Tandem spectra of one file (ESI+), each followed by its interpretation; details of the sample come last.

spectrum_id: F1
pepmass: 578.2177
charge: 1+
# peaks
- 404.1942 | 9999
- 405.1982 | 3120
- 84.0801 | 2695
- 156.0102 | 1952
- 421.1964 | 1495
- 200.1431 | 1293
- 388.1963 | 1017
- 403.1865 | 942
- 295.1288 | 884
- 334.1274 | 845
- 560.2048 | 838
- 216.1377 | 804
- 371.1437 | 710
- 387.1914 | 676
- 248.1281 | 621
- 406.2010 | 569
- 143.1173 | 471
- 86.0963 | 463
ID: Best formula C25H29F2N7O7 as [M+H]+; not identified further. Eluted at 239 s.
Fragment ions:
  m/z 84.0801 C5H10N+
  m/z 86.0963 C5H12N+
  m/z 143.1173 C7H15N2O+
  m/z 560.2048 C25H28F2N7O6+ (H2O lost)

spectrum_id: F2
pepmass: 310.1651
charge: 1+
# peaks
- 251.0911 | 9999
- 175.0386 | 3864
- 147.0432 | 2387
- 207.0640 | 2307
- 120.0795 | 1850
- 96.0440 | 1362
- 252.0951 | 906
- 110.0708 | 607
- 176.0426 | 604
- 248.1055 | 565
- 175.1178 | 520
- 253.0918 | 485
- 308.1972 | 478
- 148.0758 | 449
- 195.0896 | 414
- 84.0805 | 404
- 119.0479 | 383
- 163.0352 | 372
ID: Formula C16H24NO5, ion [M]+. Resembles Sinapine (COc1cc(C=CC(=O)OCC[N+](C)(C)C)cc(OC)c1O) but not peak for peak; possibly an isomer. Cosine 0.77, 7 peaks. Eluted at 160 s.
Fragment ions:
  m/z 119.0479 C8H7O+
  m/z 147.0432 C9H7O2+
  m/z 207.0640 C11H11O4+
  m/z 251.0911 C13H15O5+ (C3H9N lost)

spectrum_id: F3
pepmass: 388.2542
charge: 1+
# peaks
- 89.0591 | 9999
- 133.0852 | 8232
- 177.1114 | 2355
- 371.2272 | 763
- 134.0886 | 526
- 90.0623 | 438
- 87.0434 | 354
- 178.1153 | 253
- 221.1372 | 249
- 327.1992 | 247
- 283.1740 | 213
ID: Octaethylene glycol, OCCOCCOCCOCCOCCOCCOCCOCCO; C16H34O9, [M+NH4]+. No standard was run. Class: Organooxygen compounds. Eluted at 167 s.
Possible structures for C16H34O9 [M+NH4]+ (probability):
  Octaethylene glycol, OCCOCCOCCOCCOCCOCCOCCOCCO 0.90
  none of these 0.10
Fragment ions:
  m/z 89.0591 C4H9O2+
  m/z 133.0852 C6H13O3+
  m/z 177.1114 C8H17O4+
  m/z 371.2272 C16H35O9+ (NH3 lost)

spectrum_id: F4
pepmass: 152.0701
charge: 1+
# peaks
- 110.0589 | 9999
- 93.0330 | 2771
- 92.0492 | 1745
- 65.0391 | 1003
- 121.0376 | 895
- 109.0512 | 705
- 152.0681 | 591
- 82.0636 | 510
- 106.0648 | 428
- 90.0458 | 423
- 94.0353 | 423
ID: Acetaminophen, C8H9NO2, [M+H]+, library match (level 2). SMILES CC(=O)Nc1ccc(O)cc1 The spectrum does not separate it from 3-Acetamidophenol (CC(=O)Nc1cccc(O)c1). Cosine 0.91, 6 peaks. Eluted at 41 s.
Fragment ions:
  m/z 65.0391 C5H5+ (C3H5NO2 lost)
  m/z 92.0492 C6H6N+ (C2H4O2 lost)
  m/z 93.0330 C6H5O+ (C2H5NO lost)
  m/z 110.0589 C6H8NO+ (C2H2O lost)
  m/z 152.0681 C8H10NO2+ (precursor)

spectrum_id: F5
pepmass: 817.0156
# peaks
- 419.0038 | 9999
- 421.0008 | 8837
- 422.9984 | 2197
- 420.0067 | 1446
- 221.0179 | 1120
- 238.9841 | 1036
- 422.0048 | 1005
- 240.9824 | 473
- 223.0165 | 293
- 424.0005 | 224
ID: Not annotated. Eluted at 149 s.

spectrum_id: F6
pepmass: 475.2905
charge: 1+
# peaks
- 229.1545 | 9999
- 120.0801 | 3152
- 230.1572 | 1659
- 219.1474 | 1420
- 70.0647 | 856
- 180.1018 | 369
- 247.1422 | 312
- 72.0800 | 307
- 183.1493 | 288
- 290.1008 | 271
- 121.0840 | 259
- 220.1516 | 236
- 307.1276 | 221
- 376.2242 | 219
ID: The ion is C25H39N4O5+. Eluted at 218 s.
Fragment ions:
  m/z 70.0647 C4H8N+
  m/z 120.0801 C8H10N+
  m/z 219.1474 C13H19N2O+
  m/z 229.1545 C11H21N2O3+

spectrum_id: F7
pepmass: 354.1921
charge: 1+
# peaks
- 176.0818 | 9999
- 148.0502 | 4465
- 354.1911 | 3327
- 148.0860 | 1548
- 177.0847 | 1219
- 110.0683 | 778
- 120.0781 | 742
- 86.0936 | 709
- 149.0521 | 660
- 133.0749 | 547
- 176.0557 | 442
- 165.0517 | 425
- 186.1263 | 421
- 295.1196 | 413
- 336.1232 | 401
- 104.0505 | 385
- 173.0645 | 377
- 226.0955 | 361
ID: Likely formula C19H23N5O2 ([M+H]+, ion C19H24N5O2+). Eluted at 141 s.
Possible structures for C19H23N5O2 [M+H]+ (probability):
  O=c1n(CCCN2CCN(c3cccc(O)c3)CC2)nc2ccccn12 (in silico) 0.09
  O=c1n(CCCN2CCN(c3ccc(O)cc3)CC2)nc2ccccn12 (in silico) 0.04
  O=c1n(CCCN2CCN(c3ccccc3O)CC2)nc2ccccn12 (in silico) 0.03
  none of these 0.84
Fragment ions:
  m/z 133.0749 C8H9N2+
  m/z 148.0502 C7H6N3O+
  m/z 148.0860 C8H10N3+
  m/z 176.0557 C7H6N5O+
  m/z 176.0818 C9H10N3O+
  m/z 186.1263 C13H16N+
  m/z 354.1911 C19H24N5O2+ (precursor)

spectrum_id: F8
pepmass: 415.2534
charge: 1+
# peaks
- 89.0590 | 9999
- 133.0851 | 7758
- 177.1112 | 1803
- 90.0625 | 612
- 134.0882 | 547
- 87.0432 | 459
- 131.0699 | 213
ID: Formula C18H38O10, ion [M+H]+. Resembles Nonaethylene glycol (OCCOCCOCCOCCOCCOCCOCCOCCOCCO) but not peak for peak; possibly an isomer. Eluted at 177 s.
Fragment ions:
  m/z 87.0432 C4H7O2+
  m/z 89.0590 C4H9O2+
  m/z 131.0699 C6H11O3+
  m/z 133.0851 C6H13O3+
  m/z 177.1112 C8H17O4+

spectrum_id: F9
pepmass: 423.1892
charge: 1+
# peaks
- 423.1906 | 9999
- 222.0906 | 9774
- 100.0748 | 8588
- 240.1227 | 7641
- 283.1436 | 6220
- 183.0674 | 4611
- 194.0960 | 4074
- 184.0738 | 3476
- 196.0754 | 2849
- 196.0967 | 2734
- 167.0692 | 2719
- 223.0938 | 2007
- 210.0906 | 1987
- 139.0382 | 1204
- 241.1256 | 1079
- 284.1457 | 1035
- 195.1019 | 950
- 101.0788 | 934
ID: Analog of Carvedilol (COc1ccccc1OCCNCC(O)COc1cccc2[nH]c3ccccc3c12); mass difference +15.9949, +O. Likely C24H26N2O5, observed as [M+H]+. Treat the relationship as a lead only. Eluted at 234 s.
Fragment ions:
  m/z 100.0748 C5H10NO+
  m/z 139.0382 C7H7O3+
  m/z 167.0692 C9H11O3+
  m/z 183.0674 C12H9NO+•
  m/z 194.0960 C14H12N+
  m/z 196.0754 C13H10NO+
  m/z 196.0967 C10H14NO3+
  m/z 210.0906 C14H12NO+
  m/z 222.0906 C15H12NO+
  m/z 240.1227 C12H18NO4+
  m/z 283.1436 C17H19N2O2+
  m/z 423.1906 C24H27N2O5+ (precursor)

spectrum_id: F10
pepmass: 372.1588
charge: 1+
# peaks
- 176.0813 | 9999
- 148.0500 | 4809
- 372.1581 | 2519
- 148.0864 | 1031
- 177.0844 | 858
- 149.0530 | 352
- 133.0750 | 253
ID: [M+H]+, C19H22ClN5O, C1CN(CCCn2nc3ccccn3c2=O)CCN1c1cccc(Cl)c1, Trazodone [level 2] Isomers are not excluded. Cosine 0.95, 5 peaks. Eluted at 221 s.
Fragment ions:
  m/z 133.0750 C8H9N2+
  m/z 148.0500 C7H6N3O+
  m/z 148.0864 C8H10N3+
  m/z 176.0813 C9H10N3O+
  m/z 372.1581 C19H23ClN5O+ (precursor)

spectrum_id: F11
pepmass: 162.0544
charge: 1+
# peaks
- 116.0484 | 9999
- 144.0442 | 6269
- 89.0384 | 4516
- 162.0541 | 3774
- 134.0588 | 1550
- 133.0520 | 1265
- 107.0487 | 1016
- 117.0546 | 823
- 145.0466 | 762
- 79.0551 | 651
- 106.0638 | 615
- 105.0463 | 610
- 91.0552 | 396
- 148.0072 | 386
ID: The ion is C9H8NO2+. May be an in-source fragment. Eluted at 84 s.
Fragment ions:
  m/z 89.0384 C7H5+ (C2H3NO2 lost)
  m/z 106.0638 C7H8N+ (C2O2 lost)
  m/z 107.0487 C7H7O+ (C2HNO lost)
  m/z 116.0484 C8H6N+ (CH2O2 lost)
  m/z 133.0520 C8H7NO+•
  m/z 134.0588 C8H8NO+ (CO lost)
  m/z 144.0442 C9H6NO+ (H2O lost)
  m/z 162.0541 C9H8NO2+ (precursor)

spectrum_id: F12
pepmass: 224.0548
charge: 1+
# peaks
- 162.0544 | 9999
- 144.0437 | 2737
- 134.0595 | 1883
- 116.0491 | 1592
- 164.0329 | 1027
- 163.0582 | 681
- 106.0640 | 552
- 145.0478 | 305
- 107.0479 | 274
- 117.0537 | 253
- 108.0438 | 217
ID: Likely formula C10H9NO5 ([M+H]+, ion C10H10NO5+). Eluted at 26 s.
Possible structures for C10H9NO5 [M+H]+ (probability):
  2,3-dihydro-3,5-dihydroxy-2-oxo-3-indoleacetic acid, O=C(O)CC1(O)C(=O)Nc2ccc(O)cc21 0.45
  none of these 0.55
Fragment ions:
  m/z 106.0640 C7H8N+
  m/z 116.0491 C8H6N+
  m/z 134.0595 C8H8NO+ (C2H2O4 lost)
  m/z 144.0437 C9H6NO+ (CH4O4 lost)
  m/z 162.0544 C9H8NO2+ (CH2O3 lost)
  m/z 164.0329 C8H6NO3+ (C2H4O2 lost)

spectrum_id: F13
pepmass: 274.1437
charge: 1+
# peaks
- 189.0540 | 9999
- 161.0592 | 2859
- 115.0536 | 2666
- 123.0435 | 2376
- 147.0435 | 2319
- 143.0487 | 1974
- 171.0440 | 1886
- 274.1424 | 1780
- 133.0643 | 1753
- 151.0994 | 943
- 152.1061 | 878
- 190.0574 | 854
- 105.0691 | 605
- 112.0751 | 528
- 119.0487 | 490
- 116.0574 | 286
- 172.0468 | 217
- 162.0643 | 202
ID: The ion is C16H20NO3+. Eluted at 257 s.
Fragment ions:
  m/z 105.0691 C8H9+
  m/z 112.0751 C6H10NO+
  m/z 115.0536 C9H7+
  m/z 119.0487 C8H7O+
  m/z 123.0435 C7H7O2+
  m/z 133.0643 C9H9O+
  m/z 143.0487 C10H7O+
  m/z 147.0435 C9H7O2+
  m/z 152.1061 C9H14NO+
  m/z 161.0592 C10H9O2+
  m/z 171.0440 C11H7O2+
  m/z 189.0540 C11H9O3+ (C5H11N lost)
  m/z 274.1424 C16H20NO3+ (precursor)

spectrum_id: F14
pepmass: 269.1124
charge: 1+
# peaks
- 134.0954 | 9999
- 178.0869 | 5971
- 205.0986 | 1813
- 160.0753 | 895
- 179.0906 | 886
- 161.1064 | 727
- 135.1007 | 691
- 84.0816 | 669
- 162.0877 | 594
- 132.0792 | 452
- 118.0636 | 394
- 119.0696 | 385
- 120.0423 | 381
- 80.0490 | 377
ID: Likely formula C12H16N2O5 ([M+H]+, ion C12H17N2O5+). Eluted at 102 s.
Possible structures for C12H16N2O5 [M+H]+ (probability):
  NC(CCCCn1c(C=O)ccc1C(=O)O)C(=O)O (in silico) 0.19
  none of these 0.81
Fragment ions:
  m/z 134.0954 C9H12N+
  m/z 160.0753 C10H10NO+
  m/z 161.1064 C10H13N2+

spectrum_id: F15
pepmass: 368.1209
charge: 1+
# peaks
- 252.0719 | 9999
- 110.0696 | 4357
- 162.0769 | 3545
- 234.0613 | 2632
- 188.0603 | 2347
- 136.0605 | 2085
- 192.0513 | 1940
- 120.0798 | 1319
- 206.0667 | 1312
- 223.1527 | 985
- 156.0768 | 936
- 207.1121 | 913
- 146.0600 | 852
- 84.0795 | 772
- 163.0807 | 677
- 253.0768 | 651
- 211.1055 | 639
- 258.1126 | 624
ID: Likely formula C14H17N5O7 ([M+H]+, ion C14H18N5O7+). Eluted at 43 s.
Possible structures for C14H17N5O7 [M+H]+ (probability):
  O=C(O)CC(Nc1ncnc2c1ncn2C1CC(O)C(CO)O1)C(=O)O (in silico) 0.22
  none of these 0.78
Fragment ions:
  m/z 84.0795 C5H10N+
  m/z 120.0798 C8H10N+
  m/z 146.0600 C9H8NO+
  m/z 156.0768 C6H10N3O2+
  m/z 162.0769 C7H8N5+
  m/z 192.0513 C7H6N5O2+
  m/z 206.0667 C8H8N5O2+
  m/z 207.1121 C11H15N2O2+
  m/z 234.0613 C9H8N5O3+
  m/z 252.0719 C9H10N5O4+

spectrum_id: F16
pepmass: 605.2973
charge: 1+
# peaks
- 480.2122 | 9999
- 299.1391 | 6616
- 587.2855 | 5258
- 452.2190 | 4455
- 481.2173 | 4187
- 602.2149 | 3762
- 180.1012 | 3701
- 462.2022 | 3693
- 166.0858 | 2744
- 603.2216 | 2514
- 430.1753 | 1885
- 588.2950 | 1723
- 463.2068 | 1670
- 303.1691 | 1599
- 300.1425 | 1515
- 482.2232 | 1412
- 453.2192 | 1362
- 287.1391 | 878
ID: Likely formula C33H40N4O7 ([M+H]+, ion C33H41N4O7+). Class: Tetrapyrroles and derivatives. Eluted at 280 s.
Fragment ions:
  m/z 166.0858 C9H12NO2+
  m/z 180.1012 C10H14NO2+
  m/z 287.1391 C16H19N2O3+
  m/z 299.1391 C17H19N2O3+
  m/z 303.1691 C17H23N2O3+
  m/z 430.1753 C25H24N3O4+
  m/z 452.2190 C30H30NO3+
  m/z 453.2192 C32H27N3+•
  m/z 587.2855 C33H39N4O6+ (H2O lost)

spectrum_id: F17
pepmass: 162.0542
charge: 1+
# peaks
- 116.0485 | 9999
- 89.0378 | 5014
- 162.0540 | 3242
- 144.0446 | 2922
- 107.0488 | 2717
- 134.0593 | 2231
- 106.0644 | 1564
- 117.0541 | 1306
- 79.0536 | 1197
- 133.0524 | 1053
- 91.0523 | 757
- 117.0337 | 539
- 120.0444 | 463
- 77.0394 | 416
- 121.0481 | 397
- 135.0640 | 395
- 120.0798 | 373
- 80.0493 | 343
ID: The ion is C9H8NO2+. May be an in-source fragment of F12. Eluted at 25 s.
Fragment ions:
  m/z 79.0536 C6H7+ (C3HNO2 lost)
  m/z 89.0378 C7H5+ (C2H3NO2 lost)
  m/z 106.0644 C7H8N+ (C2O2 lost)
  m/z 107.0488 C7H7O+ (C2HNO lost)
  m/z 116.0485 C8H6N+ (CH2O2 lost)
  m/z 117.0337 C8H5O+ (CH3NO lost)
  m/z 120.0444 C7H6NO+ (C2H2O lost)
  m/z 133.0524 C8H7NO+•
  m/z 134.0593 C8H8NO+ (CO lost)
  m/z 144.0446 C9H6NO+ (H2O lost)
  m/z 162.0540 C9H8NO2+ (precursor)

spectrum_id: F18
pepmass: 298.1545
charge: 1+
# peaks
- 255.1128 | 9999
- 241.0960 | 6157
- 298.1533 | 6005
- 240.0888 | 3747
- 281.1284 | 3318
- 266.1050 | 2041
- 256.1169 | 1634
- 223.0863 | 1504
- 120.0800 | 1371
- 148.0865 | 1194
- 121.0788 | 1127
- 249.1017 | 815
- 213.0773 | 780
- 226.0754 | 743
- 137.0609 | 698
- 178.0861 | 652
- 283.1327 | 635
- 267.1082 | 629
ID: Likely formula C17H19N3O2 ([M+H]+, ion C17H20N3O2+). Eluted at 75 s.
Fragment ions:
  m/z 120.0800 C8H10N+
  m/z 148.0865 C8H10N3+
  m/z 178.0861 C10H12NO2+
  m/z 223.0863 C14H11N2O+ (C3H9NO lost)
  m/z 240.0888 C14H12N2O2+•
  m/z 241.0960 C14H13N2O2+ (C3H7N lost)
  m/z 249.1017 C16H13N2O+ (CH7NO lost)
  m/z 255.1128 C15H15N2O2+ (C2H5N lost)
  m/z 266.1050 C16H14N2O2+•
  m/z 281.1284 C17H17N2O2+ (NH3 lost)
  m/z 298.1533 C17H20N3O2+ (precursor)

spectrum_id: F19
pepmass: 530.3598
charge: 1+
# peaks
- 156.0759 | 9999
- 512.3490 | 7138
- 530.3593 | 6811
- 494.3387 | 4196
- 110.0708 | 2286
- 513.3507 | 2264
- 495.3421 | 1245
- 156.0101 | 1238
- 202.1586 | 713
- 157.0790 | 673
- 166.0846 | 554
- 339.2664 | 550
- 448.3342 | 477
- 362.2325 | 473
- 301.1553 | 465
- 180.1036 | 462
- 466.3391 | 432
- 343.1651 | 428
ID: His-DCA, C30H47N3O5, [M+H]+, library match (level 2). SMILES CC(CCC(=O)NC(Cc1c[nH]cn1)C(=O)O)C1CCC2C3CCC4CC(O)CCC4(C)C3CC(O)C12C The spectrum does not separate it from His-CDCA (CC(CCC(=O)NC(Cc1c[nH]cn1)C(=O)O)C1CCC2C3C(O)CC4CC(O)CCC4(C)C3CCC12C). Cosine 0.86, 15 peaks. Eluted at 280 s.
Fragment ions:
  m/z 110.0708 C5H8N3+
  m/z 156.0759 C6H10N3O2+
  m/z 339.2664 C24H35O+
  m/z 466.3391 C29H44N3O2+ (CH2O2 + H2O lost)
  m/z 530.3593 C30H48N3O5+ (precursor)

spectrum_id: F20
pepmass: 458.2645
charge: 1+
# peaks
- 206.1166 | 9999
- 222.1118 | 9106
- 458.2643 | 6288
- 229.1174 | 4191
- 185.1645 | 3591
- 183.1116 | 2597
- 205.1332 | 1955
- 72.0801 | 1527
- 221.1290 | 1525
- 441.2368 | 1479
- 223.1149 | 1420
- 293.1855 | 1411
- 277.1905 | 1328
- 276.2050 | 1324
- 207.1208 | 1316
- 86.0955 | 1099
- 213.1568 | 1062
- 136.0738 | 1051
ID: Likely formula C25H35N3O5 ([M+H]+, ion C25H36N3O5+). Class: Phenols. Eluted at 172 s.
Fragment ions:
  m/z 72.0801 C4H10N+
  m/z 86.0955 C5H12N+
  m/z 183.1116 C9H15N2O2+
  m/z 185.1645 C10H21N2O+
  m/z 205.1332 C12H17N2O+
  m/z 206.1166 C12H16NO2+
  m/z 222.1118 C12H16NO3+
  m/z 229.1174 C10H17N2O4+
  m/z 276.2050 C16H26N3O+
  m/z 277.1905 C16H25N2O2+
  m/z 293.1855 C16H25N2O3+
  m/z 441.2368 C25H33N2O5+ (NH3 lost)
  m/z 458.2643 C25H36N3O5+ (precursor)

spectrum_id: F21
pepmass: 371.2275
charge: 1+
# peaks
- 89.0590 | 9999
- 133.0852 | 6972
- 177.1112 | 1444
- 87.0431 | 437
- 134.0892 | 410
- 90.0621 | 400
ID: Octaethylene glycol, OCCOCCOCCOCCOCCOCCOCCOCCO; C16H34O9, [M+H]+. No standard was run. Eluted at 166 s.
Possible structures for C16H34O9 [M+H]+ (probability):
  Octaethylene glycol, OCCOCCOCCOCCOCCOCCOCCOCCO 0.92
  none of these 0.08
Fragment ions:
  m/z 87.0431 C4H7O2+
  m/z 89.0590 C4H9O2+
  m/z 133.0852 C6H13O3+
  m/z 177.1112 C8H17O4+

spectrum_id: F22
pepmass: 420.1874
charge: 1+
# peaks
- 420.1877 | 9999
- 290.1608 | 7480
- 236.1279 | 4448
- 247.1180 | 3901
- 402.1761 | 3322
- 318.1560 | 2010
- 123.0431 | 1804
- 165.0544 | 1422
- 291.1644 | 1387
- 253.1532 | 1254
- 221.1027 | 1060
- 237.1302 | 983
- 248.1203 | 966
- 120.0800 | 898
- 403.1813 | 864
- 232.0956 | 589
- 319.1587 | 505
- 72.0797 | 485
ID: Likely formula C19H25N5O6 ([M+H]+, ion C19H26N5O6+). Class: Diazinanes. Eluted at 181 s.
Possible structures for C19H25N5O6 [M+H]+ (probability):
  COc1cc2nc(N3CCN(C(=O)C(O)CCC(=O)O)CC3)nc(N)c2cc1OC 0.15
  COc1cc2nc(N3CCN(C(=O)C(=O)CC(O)CO)CC3)nc(N)c2cc1OC (in silico) 0.05
  COc1cc2nc(N3CCN(C(=O)C(=O)C(O)CCO)CC3)nc(N)c2cc1OC (in silico) 0.03
  none of these 0.77
Fragment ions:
  m/z 72.0797 C4H10N+
  m/z 120.0800 C8H10N+
  m/z 123.0431 C7H7O2+
  m/z 165.0544 C9H9O3+
  m/z 221.1027 C10H13N4O2+
  m/z 232.0956 C13H14NO3+
  m/z 236.1279 C13H18NO3+
  m/z 247.1180 C12H15N4O2+
  m/z 253.1532 C13H21N2O3+
  m/z 290.1608 C14H20N5O2+
  m/z 402.1761 C19H24N5O5+ (H2O lost)
  m/z 420.1877 C19H26N5O6+ (precursor)

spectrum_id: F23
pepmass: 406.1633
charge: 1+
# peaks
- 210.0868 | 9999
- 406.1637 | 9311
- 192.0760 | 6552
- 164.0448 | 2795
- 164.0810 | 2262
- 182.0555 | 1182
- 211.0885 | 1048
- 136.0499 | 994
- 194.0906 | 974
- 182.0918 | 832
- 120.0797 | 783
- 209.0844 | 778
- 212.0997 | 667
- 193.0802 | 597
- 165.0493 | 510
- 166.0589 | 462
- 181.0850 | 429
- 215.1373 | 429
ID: Likely formula C19H24ClN5O3 ([M+H]+, ion C19H25ClN5O3+). Eluted at 193 s.
Possible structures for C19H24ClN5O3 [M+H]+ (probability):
  O=c1n(CCCN2CCN(c3cccc(Cl)c3)CC2)nc2n1C=CC(O)C2O 0.12
  none of these 0.88
Fragment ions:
  m/z 120.0797 C8H10N+
  m/z 136.0499 C6H6N3O+
  m/z 164.0448 C7H6N3O2+
  m/z 164.0810 C8H10N3O+
  m/z 182.0555 C7H8N3O3+
  m/z 182.0918 C8H12N3O2+
  m/z 192.0760 C9H10N3O2+
  m/z 194.0906 C9H12N3O2+
  m/z 210.0868 C9H12N3O3+
  m/z 215.1373 C10H19N2O3+
  m/z 406.1637 C19H25ClN5O3+ (precursor)

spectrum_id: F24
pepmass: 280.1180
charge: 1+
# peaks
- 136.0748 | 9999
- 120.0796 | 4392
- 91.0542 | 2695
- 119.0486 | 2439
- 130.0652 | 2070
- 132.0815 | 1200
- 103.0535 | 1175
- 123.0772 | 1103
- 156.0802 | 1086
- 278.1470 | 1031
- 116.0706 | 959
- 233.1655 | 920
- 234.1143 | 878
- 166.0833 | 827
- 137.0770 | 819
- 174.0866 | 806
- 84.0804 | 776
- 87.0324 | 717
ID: Ion formula probably C14H18NO5+. Eluted at 33 s.
Fragment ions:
  m/z 84.0804 C5H10N+
  m/z 91.0542 C7H7+
  m/z 103.0535 C8H7+
  m/z 116.0706 C5H10NO2+
  m/z 119.0486 C8H7O+
  m/z 120.0796 C8H10N+
  m/z 130.0652 C9H8N+
  m/z 136.0748 C8H10NO+
  m/z 156.0802 C11H10N+

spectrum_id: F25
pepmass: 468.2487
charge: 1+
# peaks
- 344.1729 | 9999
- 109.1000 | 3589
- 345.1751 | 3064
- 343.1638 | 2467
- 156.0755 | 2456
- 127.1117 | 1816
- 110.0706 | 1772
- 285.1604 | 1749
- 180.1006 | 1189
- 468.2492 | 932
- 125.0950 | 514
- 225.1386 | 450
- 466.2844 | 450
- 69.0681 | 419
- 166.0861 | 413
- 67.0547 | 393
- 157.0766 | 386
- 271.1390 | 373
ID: The ion is C26H34N3O5+. May be an in-source fragment. Eluted at 232 s.
Fragment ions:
  m/z 109.1000 C8H13+
  m/z 110.0706 C5H8N3+
  m/z 125.0950 C8H13O+
  m/z 127.1117 C8H15O+
  m/z 156.0755 C6H10N3O2+
  m/z 166.0861 C9H12NO2+
  m/z 180.1006 C10H14NO2+
  m/z 225.1386 C15H17N2+
  m/z 343.1638 C19H23N2O4+
  m/z 344.1729 C19H24N2O4+•
  m/z 468.2492 C26H34N3O5+ (precursor)

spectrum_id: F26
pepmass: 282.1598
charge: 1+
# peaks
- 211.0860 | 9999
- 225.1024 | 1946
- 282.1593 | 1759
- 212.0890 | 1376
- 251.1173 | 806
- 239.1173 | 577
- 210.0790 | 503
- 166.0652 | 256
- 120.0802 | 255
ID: Level 2: 8-Hydroxy Mirtazapine | C17H19N3O | [M+H]+ | CN1CCN2c3ncc(O)cc3Cc3ccccc3C2C1. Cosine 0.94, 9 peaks. Eluted at 159 s.
Fragment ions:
  m/z 166.0652 C12H8N+
  m/z 211.0860 C13H11N2O+ (C4H9N lost)
  m/z 225.1024 C14H13N2O+ (C3H7N lost)
  m/z 239.1173 C15H15N2O+ (C2H5N lost)
  m/z 251.1173 C16H15N2O+ (CH5N lost)
  m/z 282.1593 C17H20N3O+ (precursor)

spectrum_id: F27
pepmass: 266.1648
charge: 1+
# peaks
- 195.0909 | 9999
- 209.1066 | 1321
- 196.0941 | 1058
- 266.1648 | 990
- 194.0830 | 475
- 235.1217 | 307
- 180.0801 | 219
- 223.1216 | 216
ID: Level 2: Mirtazapine | C17H19N3 | [M+H]+ | CN1CCN2c3ncccc3Cc3ccccc3C2C1. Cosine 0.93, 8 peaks. Eluted at 172 s.
Fragment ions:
  m/z 180.0801 C13H10N+ (C4H10N2 lost)
  m/z 195.0909 C13H11N2+ (C4H9N lost)
  m/z 209.1066 C14H13N2+ (C3H7N lost)
  m/z 223.1216 C15H15N2+ (C2H5N lost)
  m/z 235.1217 C16H15N2+ (CH5N lost)
  m/z 266.1648 C17H20N3+ (precursor)

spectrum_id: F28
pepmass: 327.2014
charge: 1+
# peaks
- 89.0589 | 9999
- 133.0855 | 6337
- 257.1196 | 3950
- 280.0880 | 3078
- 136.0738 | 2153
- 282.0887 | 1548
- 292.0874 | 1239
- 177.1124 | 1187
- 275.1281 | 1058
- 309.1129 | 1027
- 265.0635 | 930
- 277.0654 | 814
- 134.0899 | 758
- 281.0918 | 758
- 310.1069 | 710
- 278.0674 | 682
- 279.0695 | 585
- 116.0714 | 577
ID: heptaethylene glycol, OCCOCCOCCOCCOCCOCCOCCO; C14H30O8, [M+H]+. No standard was run. Eluted at 153 s.
Possible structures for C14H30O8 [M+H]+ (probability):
  heptaethylene glycol, OCCOCCOCCOCCOCCOCCOCCO 1.00
  none of these 0.00
Fragment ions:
  m/z 89.0589 C4H9O2+
  m/z 133.0855 C6H13O3+

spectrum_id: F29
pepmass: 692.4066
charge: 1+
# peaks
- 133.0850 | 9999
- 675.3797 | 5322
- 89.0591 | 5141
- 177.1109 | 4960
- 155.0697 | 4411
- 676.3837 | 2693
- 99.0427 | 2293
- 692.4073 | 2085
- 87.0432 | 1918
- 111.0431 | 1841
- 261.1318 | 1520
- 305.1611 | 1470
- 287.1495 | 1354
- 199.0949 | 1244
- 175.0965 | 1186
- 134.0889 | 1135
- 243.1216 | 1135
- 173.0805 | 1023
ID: Likely formula C30H58O16 ([M+NH4]+, ion C30H62NO16+). Eluted at 205 s.
Possible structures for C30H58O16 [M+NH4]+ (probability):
  OCCOCCOCCOCCOCCOCCOC1COC2C(OCCOCCOCCOCCOCCOCCO)COC12 (in silico) 0.08
  O=C(O)CCCCC(=O)OCCOCCOCCOCCOCCOCCOCCOCCOCCOCCOCCOCCO 0.04
  O=C(CCCCC(=O)OCCOCCOCCOCCOCCOCCO)OCCOCCOCCOCCOCCOCCO (in silico) 0.03
  none of these 0.85
Fragment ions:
  m/z 87.0432 C4H7O2+
  m/z 89.0591 C4H9O2+
  m/z 99.0427 C5H7O2+
  m/z 111.0431 C6H7O2+
  m/z 133.0850 C6H13O3+
  m/z 155.0697 C8H11O3+
  m/z 173.0805 C8H13O4+
  m/z 175.0965 C8H15O4+
  m/z 177.1109 C8H17O4+
  m/z 199.0949 C10H15O4+
  m/z 243.1216 C12H19O5+
  m/z 261.1318 C12H21O6+
  m/z 287.1495 C17H21NO3+•
  m/z 305.1611 C17H23NO4+•
  m/z 675.3797 C30H59O16+ (NH3 lost)
  m/z 692.4073 C30H62NO16+ (precursor)

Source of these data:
Organism: Homo sapiens
Acquired on: maXis
Preparation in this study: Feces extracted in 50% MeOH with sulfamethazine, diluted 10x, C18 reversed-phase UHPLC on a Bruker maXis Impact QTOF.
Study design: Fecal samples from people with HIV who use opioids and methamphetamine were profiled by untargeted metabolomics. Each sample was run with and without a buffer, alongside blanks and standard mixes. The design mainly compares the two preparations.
Method: C18 RP-UHPLC, Bruker maXis Impact
Extract: 50% methanol
Material: feces
Treatment: no buffer
Clinical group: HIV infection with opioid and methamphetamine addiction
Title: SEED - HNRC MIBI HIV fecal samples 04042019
Keywords: CMI, SEED, HIV, fecal, Human
MassIVE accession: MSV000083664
